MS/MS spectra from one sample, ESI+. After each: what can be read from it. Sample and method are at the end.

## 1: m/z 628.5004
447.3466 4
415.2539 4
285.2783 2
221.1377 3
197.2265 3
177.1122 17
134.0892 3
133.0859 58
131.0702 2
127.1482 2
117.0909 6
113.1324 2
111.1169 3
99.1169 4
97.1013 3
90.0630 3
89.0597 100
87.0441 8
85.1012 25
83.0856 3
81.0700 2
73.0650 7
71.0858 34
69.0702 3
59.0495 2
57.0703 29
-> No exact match. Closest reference: Polidocanol, CCCCCCCCCCCCOCCOCCOCCOCCOCCOCCOCCOCCOCCO ([M+NH4]+ 600.4681), shifted by +28.0313 (+C2H4). (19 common, 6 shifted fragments) That gives C32H66O10 ([M+NH4]+). Probably C2H4 more (chain two carbons longer, or two methyls); the site is not known. The formula is firmer than the structure. Eluted at 4.9 min.
Peak formulas, by exact mass: 57.0703: C4H9+; 69.0702: C5H9+; 71.0858: C5H11+; 73.0650: C4H9O+; 83.0856: C6H11+; 85.1012: C6H13+; 87.0441: C4H7O2+; 89.0597: C4H9O2+; 97.1013: C7H13+; 99.1169: C7H15+; 111.1169: C8H15+; 113.1324: C8H17+; 117.0909: C6H13O2+; 127.1482: C9H19+; 131.0702: C6H11O3+; 177.1122: C8H17O4+; 197.2265: C14H29+; 221.1377: C10H21O5+; 285.2783: C18H37O2+; 415.2539: C18H39O10+

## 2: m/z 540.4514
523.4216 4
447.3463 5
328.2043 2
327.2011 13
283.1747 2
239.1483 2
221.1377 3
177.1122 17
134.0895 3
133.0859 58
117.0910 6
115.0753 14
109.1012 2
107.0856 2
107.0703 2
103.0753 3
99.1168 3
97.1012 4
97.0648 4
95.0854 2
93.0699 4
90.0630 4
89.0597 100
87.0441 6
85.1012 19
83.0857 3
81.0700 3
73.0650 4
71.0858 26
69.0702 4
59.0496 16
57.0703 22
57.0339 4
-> Likely formula C28H58O8 ([M+NH4]+, ion C28H62NO8+). (p = 0.97). Eluted at 5.0 min.
Peak formulas, by exact mass: 57.0703: C4H9+; 59.0496: C3H7O+; 69.0702: C5H9+; 71.0858: C5H11+; 73.0650: C4H9O+; 85.1012: C6H13+; 87.0441: C4H7O2+; 93.0699: C7H9+; 97.0648: C6H9O+; 115.0753: C6H11O2+; 117.0910: C6H13O2+; 327.2011: C14H31O8+; 523.4216: C28H59O8+ loss of NH3
Candidates for C28H58O8 [M+NH4]+, with the chance of each: CCCCCCCCCCCCCCOCCOCCOCCOCCOCCOCCOCCO (0.48); other (0.52)

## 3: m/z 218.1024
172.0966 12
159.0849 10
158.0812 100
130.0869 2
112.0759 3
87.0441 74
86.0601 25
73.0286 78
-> Likely formula C9H15NO5 ([M+H]+, ion C9H16NO5+). (p = 0.80). Eluted at 5.9 min.
Peak formulas, by exact mass: 73.0286: C3H5O2+ loss of C6H11NO3; 86.0601: C4H8NO+ loss of C5H8O4; 87.0441: C4H7O2+ loss of C5H9NO3; 158.0812: C7H12NO3+ loss of C2H4O2; 172.0966: C8H14NO3+ loss of CH2O2
Candidates for C9H15NO5 [M+H]+, with the chance of each: 2-[2-acetyloxyethyl(formyl)amino]ethyl acetate, CC(=O)OCCN(C=O)CCOC(C)=O (0.11); other (0.89)

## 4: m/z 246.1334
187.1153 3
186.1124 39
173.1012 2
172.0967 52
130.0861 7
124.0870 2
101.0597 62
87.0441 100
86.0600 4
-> Likely formula C11H19NO5 ([M+H]+, ion C11H20NO5+). Likely class: Carboxylic acids and derivatives. (p = 0.91). Eluted at 5.9 min.
Peak formulas, by exact mass: 87.0441: C4H7O2+ loss of C7H13NO3; 101.0597: C5H9O2+ loss of C6H11NO3; 130.0861: C6H12NO2+ loss of C5H8O3; 172.0967: C8H14NO3+ loss of C3H6O2; 186.1124: C9H16NO3+ loss of C2H4O2
Candidates for C11H19NO5 [M+H]+, with the chance of each: CCC(=O)OCCN(CCOC(C)=O)C(C)=O (in silico) (0.14); CCC(=O)N(CCOC(C)=O)CCOC(C)=O (in silico) (0.05); other (0.81)

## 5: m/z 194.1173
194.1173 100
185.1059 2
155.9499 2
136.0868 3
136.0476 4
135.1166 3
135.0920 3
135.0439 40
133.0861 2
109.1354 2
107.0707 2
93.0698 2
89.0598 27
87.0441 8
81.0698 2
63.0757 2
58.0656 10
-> Composition C11H16NO2+; not identified further. (p = 1.00). Eluted at 6.5 min.
Peak formulas, by exact mass: 58.0656: C3H8N+ loss of C8H8O2; 81.0698: C6H9+ loss of C5H7NO2; 87.0441: C4H7O2+ loss of C7H9N; 93.0698: C7H9+ loss of C4H7NO2; 135.0439: C8H7O2+ loss of C3H9N; 135.1166: C10H15+ loss of CHNO2; 194.1173: C11H16NO2+ precursor
Candidates for C11H16NO2 [M]+, with the chance of each: (4-carboxyphenyl)methyl-trimethylazanium, C[N+](C)(C)Cc1ccc(C(=O)O)cc1 (0.15); other (0.85)

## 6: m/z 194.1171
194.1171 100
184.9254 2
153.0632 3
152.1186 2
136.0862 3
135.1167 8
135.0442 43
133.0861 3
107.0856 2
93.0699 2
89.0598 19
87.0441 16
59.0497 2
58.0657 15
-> Composition C11H16NO2+; not identified further. (p = 1.00). Eluted at 6.8 min.
Peak formulas, by exact mass: 58.0657: C3H8N+ loss of C8H8O2; 59.0497: C3H7O+ loss of C8H9NO; 87.0441: C4H7O2+ loss of C7H9N; 93.0699: C7H9+ loss of C4H7NO2; 107.0856: C8H11+ loss of C3H5NO2; 135.0442: C8H7O2+ loss of C3H9N; 135.1167: C10H15+ loss of CHNO2; 194.1171: C11H16NO2+ precursor
Candidates for C11H16NO2 [M]+, with the chance of each: (4-carboxyphenyl)methyl-trimethylazanium, C[N+](C)(C)Cc1ccc(C(=O)O)cc1 (0.15); other (0.85)

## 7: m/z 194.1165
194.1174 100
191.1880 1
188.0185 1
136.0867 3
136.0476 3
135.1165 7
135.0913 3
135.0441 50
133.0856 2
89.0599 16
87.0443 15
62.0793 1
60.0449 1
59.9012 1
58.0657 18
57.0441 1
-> Composition C11H16NO2+; not identified further. (p = 1.00). Eluted at 7.0 min.
Peak formulas, by exact mass: 58.0657: C3H8N+ loss of C8H8O2; 87.0443: C4H7O2+ loss of C7H9N; 135.0441: C8H7O2+ loss of C3H9N; 135.1165: C10H15+ loss of CHNO2; 194.1174: C11H16NO2+ precursor
Candidates for C11H16NO2 [M]+, with the chance of each: (4-carboxyphenyl)methyl-trimethylazanium, C[N+](C)(C)Cc1ccc(C(=O)O)cc1 (0.15); other (0.85)

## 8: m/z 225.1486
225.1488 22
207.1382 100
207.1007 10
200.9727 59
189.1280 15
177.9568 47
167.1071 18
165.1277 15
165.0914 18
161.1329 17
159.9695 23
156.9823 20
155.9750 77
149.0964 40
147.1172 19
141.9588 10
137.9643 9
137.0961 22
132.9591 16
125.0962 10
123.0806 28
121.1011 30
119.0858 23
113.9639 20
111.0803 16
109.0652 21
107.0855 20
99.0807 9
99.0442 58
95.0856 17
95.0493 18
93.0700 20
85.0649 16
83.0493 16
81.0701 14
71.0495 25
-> Likely formula C13H20O3 ([M+H]+, ion C13H21O3+). (p = 0.90). Eluted at 8.1 min.
Peak formulas, by exact mass: 71.0495: C4H7O+ loss of C9H14O2; 81.0701: C6H9+ loss of C7H12O3; 83.0493: C5H7O+ loss of C8H14O2; 85.0649: C5H9O+ loss of C8H12O2; 93.0700: C7H9+ loss of C6H12O3; 95.0493: C6H7O+ loss of C7H14O2; 95.0856: C7H11+ loss of C6H10O3; 99.0442: C5H7O2+ loss of C8H14O; 99.0807: C6H11O+ loss of C7H10O2; 107.0855: C8H11+ loss of C5H10O3; 109.0652: C7H9O+ loss of C6H12O2; 111.0803: C7H11O+ loss of C6H10O2; 119.0858: C9H11+ loss of C4H10O3; 137.0961: C9H13O+ loss of C4H8O2; 147.1172: C11H15+ loss of C2H6O3; 161.1329: C12H17+ loss of CH2O2 + H2O; 165.0914: C10H13O2+ loss of C3H8O; 165.1277: C11H17O+ loss of C2H4O2; 167.1071: C10H15O2+ loss of C3H6O; 189.1280: C13H17O+ loss of 2 H2O; 207.1382: C13H19O2+ loss of H2O; 225.1488: C13H21O3+ precursor

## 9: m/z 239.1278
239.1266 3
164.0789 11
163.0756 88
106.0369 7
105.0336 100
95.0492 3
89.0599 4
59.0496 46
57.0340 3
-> Likely formula C13H18O4 ([M+H]+, ion C13H19O4+). (p = 0.98). Eluted at 8.2 min.
Peak formulas, by exact mass: 59.0496: C3H7O+ loss of C10H12O3; 89.0599: C4H9O2+ loss of C9H10O2; 105.0336: C7H5O+ loss of C6H14O3; 163.0756: C10H11O2+ loss of C3H8O2; 239.1266: C13H19O4+ precursor
Candidates for C13H18O4 [M+H]+, with the chance of each: 2-[2-(2-methoxyethoxy)ethoxy]-1-phenylethanone, COCCOCCOCC(=O)c1ccccc1 (0.14); 1-(2-hydroxypropoxy)propan-2-yl benzoate, CC(O)COCC(C)OC(=O)c1ccccc1 (0.09); other (0.77)

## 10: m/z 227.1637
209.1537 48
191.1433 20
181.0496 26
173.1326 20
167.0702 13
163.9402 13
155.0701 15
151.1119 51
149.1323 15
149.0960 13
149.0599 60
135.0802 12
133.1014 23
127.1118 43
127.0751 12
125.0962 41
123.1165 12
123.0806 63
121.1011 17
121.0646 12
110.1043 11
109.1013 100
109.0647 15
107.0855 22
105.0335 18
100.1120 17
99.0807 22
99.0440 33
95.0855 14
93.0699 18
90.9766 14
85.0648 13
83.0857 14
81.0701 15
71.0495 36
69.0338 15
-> Likely formula C13H22O3 ([M+H]+, ion C13H23O3+). (p = 0.98). Eluted at 8.3 min.
Peak formulas, by exact mass: 69.0338: C4H5O+ loss of C9H18O2; 71.0495: C4H7O+ loss of C9H16O2; 81.0701: C6H9+ loss of C7H14O3; 83.0857: C6H11+ loss of C7H12O3; 85.0648: C5H9O+ loss of C8H14O2; 93.0699: C7H9+ loss of C6H14O3; 95.0855: C7H11+ loss of C6H12O3; 99.0440: C5H7O2+ loss of C8H16O; 99.0807: C6H11O+ loss of C7H12O2; 105.0335: C7H5O+ loss of C6H18O2; 107.0855: C8H11+ loss of C5H12O3; 109.0647: C7H9O+ loss of C6H14O2; 109.1013: C8H13+ loss of C5H10O3; 121.0646: C8H9O+ loss of C5H14O2; 123.1165: C9H15+ loss of C4H8O3; 127.0751: C7H11O2+ loss of C6H12O; 127.1118: C8H15O+ loss of C5H8O2; 149.1323: C11H17+ loss of C2H6O3; 151.1119: C10H15O+ loss of C3H8O2; 155.0701: C8H11O3+ loss of C5H12; 173.1326: C13H17+ loss of 3 H2O; 191.1433: C13H19O+ loss of 2 H2O; 209.1537: C13H21O2+ loss of H2O

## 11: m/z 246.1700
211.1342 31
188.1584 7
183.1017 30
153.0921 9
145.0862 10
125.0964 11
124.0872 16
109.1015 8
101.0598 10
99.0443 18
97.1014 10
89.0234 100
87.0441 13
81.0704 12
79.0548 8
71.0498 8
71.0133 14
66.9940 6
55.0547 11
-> Likely formula C12H20O4 ([M+NH4]+, ion C12H24NO4+). (p = 0.95). Eluted at 8.3 min.
Peak formulas, by exact mass: 55.0547: C4H7+ loss of C8H17NO4; 71.0133: C3H3O2+ loss of C9H21NO2; 71.0498: C4H7O+ loss of C8H17NO3; 79.0548: C6H7+ loss of C6H17NO4; 81.0704: C6H9+ loss of C6H15NO4; 87.0441: C4H7O2+ loss of C8H17NO2; 89.0234: C3H5O3+ loss of C9H19NO; 97.1014: C7H13+ loss of C5H11NO4; 99.0443: C5H7O2+ loss of C7H17NO2; 101.0598: C5H9O2+ loss of C7H15NO2; 109.1015: C8H13+ loss of C4H11NO4; 145.0862: C7H13O3+ loss of C5H11NO; 183.1017: C10H15O3+ loss of C2H9NO; 211.1342: C12H19O3+ loss of H2O + NH3

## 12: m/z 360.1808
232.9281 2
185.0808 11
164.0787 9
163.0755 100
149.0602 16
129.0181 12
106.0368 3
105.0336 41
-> Likely formula C20H22O5 ([M+NH4]+, ion C20H26NO5+). (p = 0.95). Eluted at 8.4 min.
Peak formulas, by exact mass: 105.0336: C7H5O+; 129.0181: C5H5O4+; 149.0602: C9H9O2+; 163.0755: C10H11O2+ loss of C10H15NO3; 185.0808: C9H13O4+ loss of C11H13NO
Candidates for C20H22O5 [M+NH4]+, with the chance of each: Di(propylene glycol) dibenzoate, CC(COCC(C)OC(=O)c1ccccc1)OC(=O)c1ccccc1 (0.30); 2-(2-benzoyloxypropoxy)propyl benzoate, CC(COC(=O)c1ccccc1)OCC(C)OC(=O)c1ccccc1 (0.14); 3-(3-benzoyloxypropoxy)propyl benzoate, O=C(OCCCOCCCOC(=O)c1ccccc1)c1ccccc1 (0.08); 2-(1-benzoyloxypropan-2-yloxy)propyl benzoate, CC(COC(=O)c1ccccc1)OC(C)COC(=O)c1ccccc1 (0.07); other (0.41)

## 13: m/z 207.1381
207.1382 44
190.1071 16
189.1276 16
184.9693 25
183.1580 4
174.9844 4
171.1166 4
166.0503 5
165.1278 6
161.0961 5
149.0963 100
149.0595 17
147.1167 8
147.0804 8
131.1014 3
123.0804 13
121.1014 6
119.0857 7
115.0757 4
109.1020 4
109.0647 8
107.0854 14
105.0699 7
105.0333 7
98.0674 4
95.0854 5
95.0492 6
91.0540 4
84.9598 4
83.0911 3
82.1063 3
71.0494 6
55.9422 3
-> Composition C13H19O2+; not identified further. (p = 1.00). Eluted at 8.5 min.
Peak formulas, by exact mass: 71.0494: C4H7O+ loss of C9H12O; 95.0492: C6H7O+ loss of C7H12O; 95.0854: C7H11+ loss of C6H8O2; 105.0333: C7H5O+ loss of C6H14O; 105.0699: C8H9+ loss of C5H10O2; 107.0854: C8H11+ loss of C5H8O2; 109.0647: C7H9O+ loss of C6H10O; 119.0857: C9H11+ loss of C4H8O2; 147.0804: C10H11O+ loss of C3H8O; 147.1167: C11H15+ loss of C2H4O2; 149.0595: C9H9O2+ loss of C4H10; 161.0961: C11H13O+ loss of C2H6O; 165.1278: C11H17O+ loss of C2H2O; 189.1276: C13H17O+ loss of H2O; 207.1382: C13H19O2+ precursor

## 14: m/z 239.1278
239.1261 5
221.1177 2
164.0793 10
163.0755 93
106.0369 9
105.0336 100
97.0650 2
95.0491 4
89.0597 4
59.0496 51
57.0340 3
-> Likely formula C13H18O4 ([M+H]+, ion C13H19O4+). (p = 0.98). Eluted at 8.5 min.
Peak formulas, by exact mass: 59.0496: C3H7O+ loss of C10H12O3; 95.0491: C6H7O+ loss of C7H12O3; 105.0336: C7H5O+ loss of C6H14O3; 163.0755: C10H11O2+ loss of C3H8O2; 239.1261: C13H19O4+ precursor
Candidates for C13H18O4 [M+H]+, with the chance of each: 2-[2-(2-methoxyethoxy)ethoxy]-1-phenylethanone, COCCOCCOCC(=O)c1ccccc1 (0.14); 1-(2-hydroxypropoxy)propan-2-yl benzoate, CC(O)COCC(C)OC(=O)c1ccccc1 (0.09); other (0.77)

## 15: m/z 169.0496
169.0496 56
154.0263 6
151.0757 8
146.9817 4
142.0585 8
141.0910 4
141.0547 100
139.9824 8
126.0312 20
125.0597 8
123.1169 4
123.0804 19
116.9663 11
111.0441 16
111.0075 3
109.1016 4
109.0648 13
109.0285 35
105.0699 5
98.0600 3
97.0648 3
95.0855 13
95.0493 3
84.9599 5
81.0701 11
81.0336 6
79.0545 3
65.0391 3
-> Likely formula C8H8O4 ([M+H]+, ion C8H9O4+). (p = 0.79). Eluted at 8.6 min.
Peak formulas, by exact mass: 81.0336: C5H5O+ loss of C3H4O3; 81.0701: C6H9+ loss of C2O4; 109.0285: C6H5O2+ loss of C2H4O2; 111.0441: C6H7O2+ loss of C2H2O2; 125.0597: C7H9O2+ loss of CO2; 126.0312: C6H6O3+•; 141.0547: C7H9O3+ loss of CO; 169.0496: C8H9O4+ precursor
Candidates for C8H8O4 [M+H]+, with the chance of each: 2,6-Dimethoxyquinone, COC1=CC(=O)C=C(OC)C1=O (0.30); 2,5-Dimethoxy-1,4-benzoquinone, COC1=CC(=O)C(OC)=CC1=O (0.17); 4,5-dimethoxycyclohexa-3,5-diene-1,2-dione, COC1=CC(=O)C(=O)C=C1OC (0.09); 3,5-dimethoxycyclohexa-3,5-diene-1,2-dione, COC1=CC(=O)C(=O)C(OC)=C1 (0.05); other (0.39)

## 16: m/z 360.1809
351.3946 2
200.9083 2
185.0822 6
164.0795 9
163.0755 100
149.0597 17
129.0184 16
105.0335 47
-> Likely formula C20H22O5 ([M+NH4]+, ion C20H26NO5+). Likely class: Benzene and substituted derivatives. (p = 0.95). Eluted at 8.6 min.
Peak formulas, by exact mass: 105.0335: C7H5O+; 129.0184: C5H5O4+; 149.0597: C9H9O2+; 163.0755: C10H11O2+ loss of C10H15NO3
Candidates for C20H22O5 [M+NH4]+, with the chance of each: Di(propylene glycol) dibenzoate, CC(COCC(C)OC(=O)c1ccccc1)OC(=O)c1ccccc1 (0.30); 2-(2-benzoyloxypropoxy)propyl benzoate, CC(COC(=O)c1ccccc1)OCC(C)OC(=O)c1ccccc1 (0.14); 3-(3-benzoyloxypropoxy)propyl benzoate, O=C(OCCCOCCCOC(=O)c1ccccc1)c1ccccc1 (0.08); 2-(1-benzoyloxypropan-2-yloxy)propyl benzoate, CC(COC(=O)c1ccccc1)OC(C)COC(=O)c1ccccc1 (0.07); other (0.41)

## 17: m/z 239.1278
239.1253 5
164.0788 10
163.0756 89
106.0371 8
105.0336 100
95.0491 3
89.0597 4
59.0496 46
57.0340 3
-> Likely formula C13H18O4 ([M+H]+, ion C13H19O4+). (p = 0.98). Eluted at 8.7 min.
Peak formulas, by exact mass: 59.0496: C3H7O+ loss of C10H12O3; 89.0597: C4H9O2+ loss of C9H10O2; 105.0336: C7H5O+ loss of C6H14O3; 163.0756: C10H11O2+ loss of C3H8O2; 239.1253: C13H19O4+ precursor
Candidates for C13H18O4 [M+H]+, with the chance of each: 2-[2-(2-methoxyethoxy)ethoxy]-1-phenylethanone, COCCOCCOCC(=O)c1ccccc1 (0.14); 1-(2-hydroxypropoxy)propan-2-yl benzoate, CC(O)COCC(C)OC(=O)c1ccccc1 (0.09); other (0.77)

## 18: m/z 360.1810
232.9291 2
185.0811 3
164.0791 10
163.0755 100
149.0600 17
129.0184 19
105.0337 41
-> Likely formula C20H22O5 ([M+NH4]+, ion C20H26NO5+). (p = 0.95). Eluted at 8.7 min.
Peak formulas, by exact mass: 105.0337: C7H5O+; 129.0184: C5H5O4+; 149.0600: C9H9O2+; 163.0755: C10H11O2+ loss of C10H15NO3
Candidates for C20H22O5 [M+NH4]+, with the chance of each: Di(propylene glycol) dibenzoate, CC(COCC(C)OC(=O)c1ccccc1)OC(=O)c1ccccc1 (0.30); 2-(2-benzoyloxypropoxy)propyl benzoate, CC(COC(=O)c1ccccc1)OCC(C)OC(=O)c1ccccc1 (0.14); 3-(3-benzoyloxypropoxy)propyl benzoate, O=C(OCCCOCCCOC(=O)c1ccccc1)c1ccccc1 (0.08); 2-(1-benzoyloxypropan-2-yloxy)propyl benzoate, CC(COC(=O)c1ccccc1)OC(C)COC(=O)c1ccccc1 (0.07); other (0.41)

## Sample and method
Organism or sample type: Homo sapiens
Acquired on: Q Exactive
Extract: ethanol-water (9:1)
Material: oral cavity swab
Method: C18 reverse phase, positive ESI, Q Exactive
Time: day 2
